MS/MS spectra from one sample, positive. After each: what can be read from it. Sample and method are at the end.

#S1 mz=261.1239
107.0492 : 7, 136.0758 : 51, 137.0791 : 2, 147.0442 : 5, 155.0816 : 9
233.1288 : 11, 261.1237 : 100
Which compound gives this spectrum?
C14H16N2O3, [M+H]+: cyclo(tyrosyl-prolyl) or an isomer (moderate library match). C12CCCN1C(=O)C(Cc1ccc(O)cc1)N=C2O. Compound class: Organic acids and derivatives > Carboxylic acids and derivatives. Retention time: 1.6 min.
Peak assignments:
  107.0492 C7H7O+
  136.0758 C8H10NO+
  147.0442 C9H7O2+
  155.0816 C7H11N2O2+
  233.1288 C13H17N2O2+
  261.1237 C14H17N2O3+ precursor

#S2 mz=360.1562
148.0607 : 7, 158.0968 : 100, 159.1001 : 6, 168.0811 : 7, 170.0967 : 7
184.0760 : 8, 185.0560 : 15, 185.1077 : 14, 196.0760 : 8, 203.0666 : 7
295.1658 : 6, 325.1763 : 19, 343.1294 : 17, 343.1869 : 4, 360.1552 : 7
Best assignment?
Ion C18H22N3O5+, likely [M+H]+ of C18H21N3O5; structure open. Confidence 0.99. Retention time: 1.8 min.
Ranked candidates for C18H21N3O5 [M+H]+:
  0.14 CC1NC(C(=O)NC(CCC(=O)O)C(=O)O)Cc2c1[nH]c1ccccc21 (in silico)
  0.86 something else
Peak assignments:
  148.0607 C5H10NO4+
  158.0968 C11H12N+
  168.0811 C12H10N+
  170.0967 C12H12N+
  184.0760 C12H10NO+
  185.0560 C7H9N2O4+
  185.1077 C12H13N2+
  196.0760 C13H10NO+
  203.0666 C7H11N2O5+
  343.1294 C18H19N2O5+
  360.1552 C18H22N3O5+ precursor

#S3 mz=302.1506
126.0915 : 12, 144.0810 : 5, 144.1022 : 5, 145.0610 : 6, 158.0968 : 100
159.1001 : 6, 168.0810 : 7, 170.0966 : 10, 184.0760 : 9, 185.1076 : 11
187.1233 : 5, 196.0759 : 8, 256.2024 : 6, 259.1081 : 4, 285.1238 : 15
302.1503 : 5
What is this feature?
Ion C16H20N3O3+, likely [M+H]+ of C16H19N3O3; structure open. Confidence 0.99. Retention time: 1.9 min.
Ranked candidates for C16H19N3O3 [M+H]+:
  0.16 CC(NC(=O)C1Cc2c([nH]c3ccccc23)C(C)N1)C(=O)O (in silico)
  0.84 something else
Peak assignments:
  126.0915 C7H12NO+
  144.0810 C10H10N+
  144.1022 C7H14NO2+
  145.0610 C5H9N2O3+
  158.0968 C11H12N+
  168.0810 C12H10N+
  170.0966 C12H12N+
  184.0760 C12H10NO+
  185.1076 C12H13N2+
  187.1233 C12H15N2+
  196.0759 C13H10NO+
  259.1081 C14H15N2O3+
  285.1238 C16H17N2O3+
  302.1503 C16H20N3O3+ precursor

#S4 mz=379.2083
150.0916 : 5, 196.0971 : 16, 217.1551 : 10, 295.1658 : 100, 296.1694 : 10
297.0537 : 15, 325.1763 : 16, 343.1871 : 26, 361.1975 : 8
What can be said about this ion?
Ion C16H31N2O8+, likely [M+H]+ of C16H30N2O8; structure open. Likely class: Carboxylic acids and derivatives. Confidence 0.96. Retention time: 1.9 min.
Ranked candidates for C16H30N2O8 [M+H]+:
  0.15 CC(C)C(NC(=O)C(NCC(=O)C(O)C(O)C(O)CO)C(C)C)C(=O)O (in silico)
  0.04 CC(C)C(NC(=O)C(NCC1(O)OCC(O)C(O)C1O)C(C)C)C(=O)O (in silico)
  0.81 something else
Peak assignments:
  150.0916 C9H12NO+
  196.0971 C10H14NO3+
  217.1551 C10H21N2O3+
  295.1658 C15H23N2O4+
  325.1763 C16H25N2O5+
  343.1871 C16H27N2O6+
  361.1975 C16H29N2O7+

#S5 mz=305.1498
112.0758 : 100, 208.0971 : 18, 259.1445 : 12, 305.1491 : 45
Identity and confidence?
Ion formula C16H21N2O4+; adduct and structure open. Likely class: Carboxylic acids and derivatives. Confidence 0.98. Retention time: 2.0 min.
Peak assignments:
  112.0758 C6H10NO+
  208.0971 C11H14NO3+
  259.1445 C15H19N2O2+
  305.1491 C16H21N2O4+ precursor

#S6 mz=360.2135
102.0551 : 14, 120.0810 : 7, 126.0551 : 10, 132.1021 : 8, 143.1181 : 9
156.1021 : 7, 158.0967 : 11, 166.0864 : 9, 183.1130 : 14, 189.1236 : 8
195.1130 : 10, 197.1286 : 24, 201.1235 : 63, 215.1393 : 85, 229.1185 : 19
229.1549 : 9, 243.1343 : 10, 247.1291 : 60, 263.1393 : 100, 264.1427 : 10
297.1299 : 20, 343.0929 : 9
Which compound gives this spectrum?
Ion C16H30N3O6+, likely [M+H]+ of C16H29N3O6; structure open. Confidence 0.97. Retention time: 2.3 min.
Peak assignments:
  102.0551 C4H8NO2+
  126.0551 C6H8NO2+
  132.1021 C6H14NO2+
  143.1181 C7H15N2O+
  156.1021 C8H14NO2+
  158.0967 C11H12N+
  166.0864 C9H12NO2+
  183.1130 C9H15N2O2+
  189.1236 C8H17N2O3+
  195.1130 C10H15N2O2+
  197.1286 C10H17N2O2+
  201.1235 C9H17N2O3+
  215.1393 C10H19N2O3+
  229.1185 C10H17N2O4+
  229.1549 C11H21N2O3+
  243.1343 C11H19N2O4+
  247.1291 C10H19N2O5+
  263.1393 C14H19N2O3+

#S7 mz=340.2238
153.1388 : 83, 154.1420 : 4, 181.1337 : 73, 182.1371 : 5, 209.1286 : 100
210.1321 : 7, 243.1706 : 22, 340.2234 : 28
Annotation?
Ion C17H30N3O4+, likely [M+H]+ of C17H29N3O4; structure open. Confidence 0.98. Retention time: 2.4 min.
Peak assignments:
  153.1388 C9H17N2+
  181.1337 C10H17N2O+
  209.1286 C11H17N2O2+
  243.1706 C12H23N2O3+
  340.2234 C17H30N3O4+ precursor

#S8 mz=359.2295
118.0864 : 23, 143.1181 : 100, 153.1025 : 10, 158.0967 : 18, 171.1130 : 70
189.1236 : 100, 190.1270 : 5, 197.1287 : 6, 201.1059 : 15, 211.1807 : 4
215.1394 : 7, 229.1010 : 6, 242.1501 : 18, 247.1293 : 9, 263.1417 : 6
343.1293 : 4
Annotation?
Ion C16H31N4O5+, likely [M+H]+ of C16H30N4O5; structure open. Confidence 0.97. Retention time: 2.4 min.
Peak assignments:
  118.0864 C5H12NO2+
  143.1181 C7H15N2O+
  153.1025 C8H13N2O+
  158.0967 C11H12N+
  171.1130 C8H15N2O2+
  189.1236 C8H17N2O3+
  197.1287 C10H17N2O2+
  211.1807 C12H23N2O+
  215.1394 C10H19N2O3+
  242.1501 C11H20N3O3+
  247.1293 C10H19N2O5+

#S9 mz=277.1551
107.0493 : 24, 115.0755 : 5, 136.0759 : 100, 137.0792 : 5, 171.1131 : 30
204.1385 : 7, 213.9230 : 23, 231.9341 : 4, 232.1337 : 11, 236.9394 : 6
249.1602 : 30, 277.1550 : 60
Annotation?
Ion formula C15H21N2O3+; adduct and structure open. Likely class: Carboxylic acids and derivatives. Confidence 1.00. Retention time: 2.4 min.
Peak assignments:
  107.0493 C7H7O+
  115.0755 C6H11O2+
  136.0759 C8H10NO+
  171.1131 C8H15N2O2+
  204.1385 C13H18NO+
  232.1337 C14H18NO2+
  249.1602 C14H21N2O2+
  277.1550 C15H21N2O3+ precursor

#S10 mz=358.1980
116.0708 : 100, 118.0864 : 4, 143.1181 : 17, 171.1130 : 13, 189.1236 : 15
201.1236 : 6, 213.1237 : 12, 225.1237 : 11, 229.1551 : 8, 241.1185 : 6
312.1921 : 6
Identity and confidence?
Ion C16H28N3O6+, likely [M+H]+ of C16H27N3O6; structure open. Likely class: Carboxylic acids and derivatives. Confidence 0.96. Retention time: 2.4 min.
Peak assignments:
  116.0708 C5H10NO2+
  118.0864 C5H12NO2+
  143.1181 C7H15N2O+
  171.1130 C8H15N2O2+
  189.1236 C8H17N2O3+
  201.1236 C9H17N2O3+
  213.1237 C10H17N2O3+
  225.1237 C11H17N2O3+
  229.1551 C11H21N2O3+
  241.1185 C11H17N2O4+
  312.1921 C15H26N3O4+

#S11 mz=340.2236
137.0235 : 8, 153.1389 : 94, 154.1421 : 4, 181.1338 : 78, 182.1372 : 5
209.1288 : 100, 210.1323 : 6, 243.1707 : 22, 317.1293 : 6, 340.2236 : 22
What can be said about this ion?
Ion C17H30N3O4+, likely [M+H]+ of C17H29N3O4; structure open. Confidence 0.98. Retention time: 2.5 min.
Peak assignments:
  137.0235 C7H5O3+
  153.1389 C9H17N2+
  181.1338 C10H17N2O+
  209.1288 C11H17N2O2+
  243.1707 C12H23N2O3+
  340.2236 C17H30N3O4+ precursor

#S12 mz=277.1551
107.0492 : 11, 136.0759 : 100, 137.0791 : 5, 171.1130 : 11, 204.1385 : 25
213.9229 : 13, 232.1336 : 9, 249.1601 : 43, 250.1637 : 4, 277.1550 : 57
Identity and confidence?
Ion formula C15H21N2O3+; adduct and structure open. Likely class: Carboxylic acids and derivatives. Confidence 1.00. Retention time: 2.5 min.
Peak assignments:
  107.0492 C7H7O+
  136.0759 C8H10NO+
  171.1130 C8H15N2O2+
  204.1385 C13H18NO+
  232.1336 C14H18NO2+
  249.1601 C14H21N2O2+
  277.1550 C15H21N2O3+ precursor

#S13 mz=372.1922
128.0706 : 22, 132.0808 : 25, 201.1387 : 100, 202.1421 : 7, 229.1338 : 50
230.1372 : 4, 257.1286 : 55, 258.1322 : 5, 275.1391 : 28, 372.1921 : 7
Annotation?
Ion C20H26N3O4+, likely [M+H]+ of C20H25N3O4; structure open. Likely class: Carboxylic acids and derivatives. Confidence 0.98. Retention time: 2.8 min.
Peak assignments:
  128.0706 C6H10NO2+
  132.0808 C9H10N+
  201.1387 C13H17N2+
  229.1338 C14H17N2O+
  257.1286 C15H17N2O2+
  275.1391 C15H19N2O3+
  372.1921 C20H26N3O4+ precursor

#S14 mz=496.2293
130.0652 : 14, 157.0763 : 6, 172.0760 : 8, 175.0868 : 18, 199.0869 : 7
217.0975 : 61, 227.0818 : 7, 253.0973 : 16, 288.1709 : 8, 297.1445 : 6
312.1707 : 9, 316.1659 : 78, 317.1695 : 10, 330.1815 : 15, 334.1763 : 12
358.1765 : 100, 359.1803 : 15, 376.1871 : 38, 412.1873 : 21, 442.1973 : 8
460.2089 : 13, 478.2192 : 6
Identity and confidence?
Ion C23H34N3O9+, likely [M+H]+ of C23H33N3O9; structure open. Likely class: Carboxylic acids and derivatives. Confidence 0.98. Retention time: 2.8 min.
Peak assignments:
  130.0652 C9H8N+
  157.0763 C10H9N2+
  172.0760 C11H10NO+
  175.0868 C10H11N2O+
  199.0869 C12H11N2O+
  217.0975 C12H13N2O2+
  227.0818 C13H11N2O2+
  253.0973 C15H13N2O2+
  288.1709 C16H22N3O2+
  297.1445 C14H21N2O5+
  312.1707 C18H22N3O2+
  316.1659 C17H22N3O3+
  330.1815 C18H24N3O3+
  334.1763 C17H24N3O4+
  358.1765 C19H24N3O4+
  376.1871 C19H26N3O5+
  412.1873 C22H26N3O5+
  442.1973 C23H28N3O6+
  460.2089 C23H30N3O7+
  478.2192 C23H32N3O8+

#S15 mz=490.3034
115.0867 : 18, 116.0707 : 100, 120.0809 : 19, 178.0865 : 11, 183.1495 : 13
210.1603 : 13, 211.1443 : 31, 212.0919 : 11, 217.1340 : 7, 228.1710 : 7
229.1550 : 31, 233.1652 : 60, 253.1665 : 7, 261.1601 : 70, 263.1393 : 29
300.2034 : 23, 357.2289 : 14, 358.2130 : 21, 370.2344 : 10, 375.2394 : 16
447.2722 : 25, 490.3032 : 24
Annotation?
Ion C25H40N5O5+, likely [M+H]+ of C25H39N5O5; structure open. Likely class: Polypeptides. Confidence 0.97. Retention time: 2.9 min.
Peak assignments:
  115.0867 C5H11N2O+
  116.0707 C5H10NO2+
  178.0865 C10H12NO2+
  183.1495 C10H19N2O+
  210.1603 C11H20N3O+
  211.1443 C11H19N2O2+
  212.0919 C10H14NO4+
  217.1340 C13H17N2O+
  228.1710 C11H22N3O2+
  229.1550 C11H21N2O3+
  233.1652 C14H21N2O+
  253.1665 C12H21N4O2+
  261.1601 C15H21N2O2+
  263.1393 C14H19N2O3+
  300.2034 C13H26N5O3+
  357.2289 C20H29N4O2+
  358.2130 C20H28N3O3+
  370.2344 C18H32N3O5+
  375.2394 C20H31N4O3+
  447.2722 C24H37N3O5+•
  490.3032 C25H40N5O5+ precursor

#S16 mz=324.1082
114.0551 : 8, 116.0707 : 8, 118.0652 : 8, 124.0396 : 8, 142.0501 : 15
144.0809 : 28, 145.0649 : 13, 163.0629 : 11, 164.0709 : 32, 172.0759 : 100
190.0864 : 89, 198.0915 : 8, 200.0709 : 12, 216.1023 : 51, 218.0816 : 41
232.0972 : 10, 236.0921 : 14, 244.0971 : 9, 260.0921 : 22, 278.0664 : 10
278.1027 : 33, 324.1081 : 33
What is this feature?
Ion C15H18NO7+, likely [M+H]+ of C15H17NO7; structure open. Likely class: Carboxylic acids and derivatives. Confidence 0.88. Retention time: 2.9 min.
Peak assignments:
  114.0551 C5H8NO2+
  116.0707 C5H10NO2+
  118.0652 C8H8N+
  124.0396 C6H6NO2+
  142.0501 C6H8NO3+
  144.0809 C10H10N+
  145.0649 C10H9O+
  163.0629 C9H9NO2+•
  164.0709 C9H10NO2+
  172.0759 C11H10NO+
  190.0864 C11H12NO2+
  198.0915 C13H12NO+
  200.0709 C12H10NO2+
  216.1023 C13H14NO2+
  218.0816 C12H12NO3+
  232.0972 C13H14NO3+
  236.0921 C12H14NO4+
  244.0971 C14H14NO3+
  260.0921 C14H14NO4+
  278.0664 C13H12NO6+
  278.1027 C14H16NO5+
  324.1081 C15H18NO7+ precursor

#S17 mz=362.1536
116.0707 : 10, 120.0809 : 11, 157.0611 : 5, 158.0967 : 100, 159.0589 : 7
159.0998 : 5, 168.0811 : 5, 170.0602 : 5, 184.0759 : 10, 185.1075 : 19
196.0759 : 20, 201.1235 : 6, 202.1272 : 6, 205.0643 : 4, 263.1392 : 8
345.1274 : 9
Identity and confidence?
Ion C18H24N3O3S+, likely [M+H]+ of C18H23N3O3S; structure open. Likely class: Carboxylic acids and derivatives. Confidence 0.98. Retention time: 2.9 min.
Ranked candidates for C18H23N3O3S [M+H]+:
  0.18 CSCCC(NC(=O)C1Cc2c([nH]c3ccccc23)C(C)N1)C(=O)O (in silico)
  0.82 something else
Peak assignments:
  116.0707 C5H10NO2+
  157.0611 C6H9N2O3+
  158.0967 C11H12N+
  159.0589 C6H11N2OS+
  185.1075 C12H13N2+
  201.1235 C9H17N2O3+
  202.1272 C10H20NOS+
  263.1392 C14H19N2O3+
  345.1274 C18H21N2O3S+

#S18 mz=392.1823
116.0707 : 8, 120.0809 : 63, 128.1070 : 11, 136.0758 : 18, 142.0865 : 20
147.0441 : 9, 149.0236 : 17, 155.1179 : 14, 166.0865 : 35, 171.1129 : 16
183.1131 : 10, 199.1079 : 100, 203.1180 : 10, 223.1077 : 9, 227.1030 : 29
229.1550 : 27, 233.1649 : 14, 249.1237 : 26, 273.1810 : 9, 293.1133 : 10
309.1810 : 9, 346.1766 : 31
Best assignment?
Ion C19H26N3O6+, likely [M+H]+ of C19H25N3O6; structure open. Confidence 0.98. Retention time: 2.9 min.
Peak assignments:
  116.0707 C5H10NO2+
  128.1070 C7H14NO+
  136.0758 C8H10NO+
  142.0865 C7H12NO2+
  147.0441 C9H7O2+
  149.0236 C8H5O3+
  155.1179 C8H15N2O+
  166.0865 C9H12NO2+
  171.1129 C8H15N2O2+
  183.1131 C9H15N2O2+
  199.1079 C9H15N2O3+
  203.1180 C12H15N2O+
  223.1077 C11H15N2O3+
  227.1030 C10H15N2O4+
  229.1550 C11H21N2O3+
  233.1649 C14H21N2O+
  249.1237 C13H17N2O3+
  293.1133 C14H17N2O5+
  309.1810 C16H25N2O4+
  346.1766 C18H24N3O4+

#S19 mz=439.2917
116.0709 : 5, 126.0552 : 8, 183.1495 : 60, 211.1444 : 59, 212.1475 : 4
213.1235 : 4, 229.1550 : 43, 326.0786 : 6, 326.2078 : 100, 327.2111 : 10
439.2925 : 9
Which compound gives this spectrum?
Ion C22H39N4O5+, likely [M+H]+ of C22H38N4O5; structure open. Likely class: Polypeptides. Confidence 0.99. Retention time: 2.9 min.
Ranked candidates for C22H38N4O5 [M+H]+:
  0.09 CC(C)CC(N)C(=O)N1CCCC1C(=O)N1CCCC1C(=O)NC(CC(C)C)C(=O)O
  0.07 CCC(C)C(N)C(=O)N1CCCC1C(=O)N1CCCC1C(=O)NC(CC(C)C)C(=O)O (in silico)
  0.04 CCC(C)C(NC(=O)C1CCCN1C(=O)C1CCCN1C(=O)C(N)CC(C)C)C(=O)O (in silico)
  0.04 CCC(C)C(N)C(=O)N1CCCC1C(=O)N1CCCC1C(=O)NC(C(=O)O)C(C)CC (in silico)
  0.76 something else
Peak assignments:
  116.0709 C5H10NO2+
  126.0552 C6H8NO2+
  183.1495 C10H19N2O+
  211.1444 C11H19N2O2+
  213.1235 C10H17N2O3+
  229.1550 C11H21N2O3+
  326.2078 C16H28N3O4+
  439.2925 C22H39N4O5+ precursor

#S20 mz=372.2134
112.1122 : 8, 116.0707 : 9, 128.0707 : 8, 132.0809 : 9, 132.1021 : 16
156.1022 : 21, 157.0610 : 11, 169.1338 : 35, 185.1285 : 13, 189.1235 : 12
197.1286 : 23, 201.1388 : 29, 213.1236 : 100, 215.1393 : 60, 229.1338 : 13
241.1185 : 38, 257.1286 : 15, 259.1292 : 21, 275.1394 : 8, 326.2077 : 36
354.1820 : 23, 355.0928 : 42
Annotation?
Ion C17H30N3O6+, likely [M+H]+ of C17H29N3O6; structure open. Confidence 0.97. Retention time: 3.0 min.
Peak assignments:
  112.1122 C7H14N+
  116.0707 C5H10NO2+
  128.0707 C6H10NO2+
  132.0809 C9H10N+
  132.1021 C6H14NO2+
  156.1022 C8H14NO2+
  157.0610 C6H9N2O3+
  169.1338 C9H17N2O+
  185.1285 C9H17N2O2+
  189.1235 C8H17N2O3+
  197.1286 C10H17N2O2+
  201.1388 C13H17N2+
  213.1236 C10H17N2O3+
  215.1393 C10H19N2O3+
  229.1338 C14H17N2O+
  241.1185 C11H17N2O4+
  257.1286 C15H17N2O2+
  259.1292 C11H19N2O5+
  275.1394 C15H19N2O3+
  326.2077 C16H28N3O4+

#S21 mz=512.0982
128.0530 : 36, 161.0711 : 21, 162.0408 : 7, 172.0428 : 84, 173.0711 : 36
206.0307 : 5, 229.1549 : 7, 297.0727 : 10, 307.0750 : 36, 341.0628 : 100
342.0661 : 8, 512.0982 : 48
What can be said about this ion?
Unassigned. Retention time: 3.0 min.

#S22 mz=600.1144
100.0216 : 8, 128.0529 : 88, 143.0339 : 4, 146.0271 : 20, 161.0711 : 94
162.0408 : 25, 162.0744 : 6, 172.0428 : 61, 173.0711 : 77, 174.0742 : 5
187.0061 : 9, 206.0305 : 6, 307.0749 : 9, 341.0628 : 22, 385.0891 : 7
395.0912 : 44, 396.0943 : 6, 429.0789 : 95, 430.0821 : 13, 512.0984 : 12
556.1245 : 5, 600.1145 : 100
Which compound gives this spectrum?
No confident match or formula. Retention time: 3.0 min.

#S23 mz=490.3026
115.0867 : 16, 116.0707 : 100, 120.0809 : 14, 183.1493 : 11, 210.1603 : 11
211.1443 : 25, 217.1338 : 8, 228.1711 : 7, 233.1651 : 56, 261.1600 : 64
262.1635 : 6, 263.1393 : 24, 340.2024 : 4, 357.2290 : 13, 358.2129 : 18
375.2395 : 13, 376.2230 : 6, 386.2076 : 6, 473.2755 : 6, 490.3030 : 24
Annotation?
Ion C25H40N5O5+, likely [M+H]+ of C25H39N5O5; structure open. Likely class: Polypeptides. Confidence 1.00. Retention time: 3.0 min.
Peak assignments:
  115.0867 C5H11N2O+
  116.0707 C5H10NO2+
  183.1493 C10H19N2O+
  210.1603 C11H20N3O+
  211.1443 C11H19N2O2+
  217.1338 C13H17N2O+
  228.1711 C11H22N3O2+
  233.1651 C14H21N2O+
  261.1600 C15H21N2O2+
  263.1393 C14H19N2O3+
  340.2024 C20H26N3O2+
  357.2290 C20H29N4O2+
  358.2129 C20H28N3O3+
  375.2395 C20H31N4O3+
  376.2230 C20H30N3O4+
  386.2076 C21H28N3O4+
  473.2755 C25H37N4O5+
  490.3030 C25H40N5O5+ precursor

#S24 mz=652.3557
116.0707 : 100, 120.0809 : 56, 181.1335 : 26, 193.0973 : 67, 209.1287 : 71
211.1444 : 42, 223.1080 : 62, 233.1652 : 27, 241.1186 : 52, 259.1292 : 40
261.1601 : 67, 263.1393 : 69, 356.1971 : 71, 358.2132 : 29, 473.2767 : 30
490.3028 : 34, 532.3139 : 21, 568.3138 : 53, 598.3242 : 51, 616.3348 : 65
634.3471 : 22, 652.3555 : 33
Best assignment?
Ion C31H50N5O10+, likely [M+H]+ of C31H49N5O10; structure open. Confidence 0.98. Retention time: 3.0 min.
Peak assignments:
  116.0707 C5H10NO2+
  181.1335 C10H17N2O+
  193.0973 C10H13N2O2+
  209.1287 C11H17N2O2+
  211.1444 C11H19N2O2+
  223.1080 C11H15N2O3+
  233.1652 C14H21N2O+
  241.1186 C11H17N2O4+
  259.1292 C11H19N2O5+
  261.1601 C15H21N2O2+
  263.1393 C14H19N2O3+
  356.1971 C20H26N3O3+
  358.2132 C20H28N3O3+
  490.3028 C25H40N5O5+
  598.3242 C31H44N5O7+
  616.3348 C31H46N5O8+
  634.3471 C31H48N5O9+
  652.3555 C31H50N5O10+ precursor

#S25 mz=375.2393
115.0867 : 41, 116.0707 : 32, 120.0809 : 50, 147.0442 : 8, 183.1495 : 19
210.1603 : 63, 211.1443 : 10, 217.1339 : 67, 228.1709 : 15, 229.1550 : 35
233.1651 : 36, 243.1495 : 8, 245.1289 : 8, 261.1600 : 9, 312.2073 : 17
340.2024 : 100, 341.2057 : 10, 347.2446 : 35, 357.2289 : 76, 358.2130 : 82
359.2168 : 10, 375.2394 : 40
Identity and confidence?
Ion formula C20H31N4O3+; adduct and structure open. Likely class: Carboxylic acids and derivatives. Confidence 1.00. Retention time: 3.0 min.
Peak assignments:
  115.0867 C5H11N2O+
  116.0707 C5H10NO2+
  147.0442 C9H7O2+
  183.1495 C10H19N2O+
  210.1603 C11H20N3O+
  211.1443 C11H19N2O2+
  217.1339 C13H17N2O+
  228.1709 C11H22N3O2+
  229.1550 C11H21N2O3+
  233.1651 C14H21N2O+
  243.1495 C15H19N2O+
  245.1289 C14H17N2O2+
  261.1600 C15H21N2O2+
  312.2073 C19H26N3O+
  340.2024 C20H26N3O2+
  347.2446 C19H31N4O2+
  357.2289 C20H29N4O2+
  358.2130 C20H28N3O3+
  375.2394 C20H31N4O3+ precursor

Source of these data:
Source: Brevibacillus sp. BC25
Instrument: Q Exactive
Extract: methanol-water (1:1)
Method: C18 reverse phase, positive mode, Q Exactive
Medium: R2A
Strain: Brevibacillus sp. BC25
Material: culture supernatant
Title: Populus trees 153 microbial isolates
Tags: Populus tree, Plant-microbiome
